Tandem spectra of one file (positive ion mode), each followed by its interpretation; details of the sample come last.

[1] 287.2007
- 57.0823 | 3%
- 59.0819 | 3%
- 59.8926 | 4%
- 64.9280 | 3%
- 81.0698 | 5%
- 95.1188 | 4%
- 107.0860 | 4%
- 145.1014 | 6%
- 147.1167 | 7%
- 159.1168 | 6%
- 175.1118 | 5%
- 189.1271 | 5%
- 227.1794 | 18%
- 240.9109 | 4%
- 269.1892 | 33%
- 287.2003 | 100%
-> Likely formula C19H26O2 ([M+H]+, ion C19H27O2+). (p = 0.75). Retention 207 s.
Ranked candidates: 0.10 4,5-Epoxy-17beta-hydroxy-5-androstan-3-one, CC12CCC3C(CCC45OC4C(=O)CCC35C)C1CCC2O as [M+H-H2O]+ | 0.06 CC12C=CCC1C1CCC3C(=O)CCC(=O)C3(C)C1CC2 as [M+H]+ | 0.05 1 androstenedione, CC12CCC3C(CCC4CC(=O)C=CC43C)C1CCC2=O as [M+H]+ | 0.79 not listed
Peaks: m/z 287.2003 precursor | m/z 269.1892 C19H25O+ (loss of H2O) | m/z 227.1794 C17H23+ (loss of C2H4O2) | m/z 189.1271 C13H17O+ (loss of C6H10O) | m/z 175.1118 C12H15O+ | m/z 159.1168 C12H15+ | m/z 147.1167 C11H15+ | m/z 145.1014 C11H13+ | m/z 107.0860 C8H11+ | m/z 81.0698 C6H9+

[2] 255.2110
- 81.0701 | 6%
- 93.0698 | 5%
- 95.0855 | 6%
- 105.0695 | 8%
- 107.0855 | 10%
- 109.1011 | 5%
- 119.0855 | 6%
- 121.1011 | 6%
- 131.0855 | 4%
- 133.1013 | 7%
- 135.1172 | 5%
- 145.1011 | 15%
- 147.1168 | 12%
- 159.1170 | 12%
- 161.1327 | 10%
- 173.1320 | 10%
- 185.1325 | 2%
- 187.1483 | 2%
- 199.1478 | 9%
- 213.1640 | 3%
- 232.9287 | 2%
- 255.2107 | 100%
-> Composition C19H27+; not identified further. Class: Steroids and steroid derivatives. (p = 1.00). Retention 212 s.
Peaks: m/z 255.2107 precursor | m/z 213.1640 C16H21+ (loss of C3H6) | m/z 199.1478 C15H19+ (loss of C4H8) | m/z 187.1483 C14H19+ (loss of C5H8) | m/z 185.1325 C14H17+ (loss of C5H10) | m/z 173.1320 C13H17+ (loss of C6H10) | m/z 161.1327 C12H17+ (loss of C7H10) | m/z 159.1170 C12H15+ (loss of C7H12) | m/z 147.1168 C11H15+ | m/z 145.1011 C11H13+ | m/z 135.1172 C10H15+ | m/z 133.1013 C10H13+ | m/z 131.0855 C10H11+ | m/z 121.1011 C9H13+ | m/z 119.0855 C9H11+ | m/z 109.1011 C8H13+ | m/z 107.0855 C8H11+ | m/z 105.0695 C8H9+ | m/z 95.0855 C7H11+ | m/z 93.0698 C7H9+ | m/z 81.0701 C6H9+

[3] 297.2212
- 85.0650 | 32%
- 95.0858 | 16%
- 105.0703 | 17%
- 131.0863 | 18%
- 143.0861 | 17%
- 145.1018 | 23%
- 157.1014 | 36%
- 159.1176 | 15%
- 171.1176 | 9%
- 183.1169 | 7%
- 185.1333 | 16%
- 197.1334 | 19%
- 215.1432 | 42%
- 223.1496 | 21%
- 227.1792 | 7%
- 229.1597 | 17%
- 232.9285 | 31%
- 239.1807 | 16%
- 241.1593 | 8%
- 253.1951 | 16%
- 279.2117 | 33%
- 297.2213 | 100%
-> Composition C21H29O+; not identified further. Class: Steroids and steroid derivatives. (p = 0.99). Retention 212 s.
Ranked candidates: 0.17 CC(=O)C1CCC2C3=CC=C4C=CCCC4(C)C3CCC12C as [M+H]+ | 0.17 7-Dehydropregnenolone, CC(=O)C1CCC2C3=CC=C4CC(O)CCC4(C)C3CCC12C as [M+H-H2O]+ | 0.66 not listed
Peaks: m/z 297.2213 precursor | m/z 279.2117 C21H27+ (loss of H2O) | m/z 253.1951 C19H25+ (loss of C2H4O) | m/z 241.1593 C17H21O+ (loss of C4H8) | m/z 229.1597 C16H21O+ (loss of C5H8) | m/z 227.1792 C17H23+ (loss of C4H6O) | m/z 215.1432 C15H19O+ (loss of C6H10) | m/z 197.1334 C15H17+ | m/z 185.1333 C14H17+ | m/z 183.1169 C14H15+ | m/z 171.1176 C13H15+ | m/z 159.1176 C12H15+ | m/z 157.1014 C12H13+ | m/z 145.1018 C11H13+ | m/z 143.0861 C11H11+ | m/z 131.0863 C10H11+ | m/z 105.0703 C8H9+ | m/z 95.0858 C7H11+ | m/z 85.0650 C5H9O+

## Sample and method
Source: Rattus
MS platform: Q Exactive
Study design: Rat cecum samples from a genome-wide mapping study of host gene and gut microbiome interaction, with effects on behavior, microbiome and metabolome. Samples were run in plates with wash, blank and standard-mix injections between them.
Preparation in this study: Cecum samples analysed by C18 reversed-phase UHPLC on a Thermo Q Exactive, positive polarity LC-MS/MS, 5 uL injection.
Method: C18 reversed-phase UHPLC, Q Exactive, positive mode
Material: cecum
Title: SEED - Rat Cecum
Tags: SEED, CMI, rat, cecum
MassIVE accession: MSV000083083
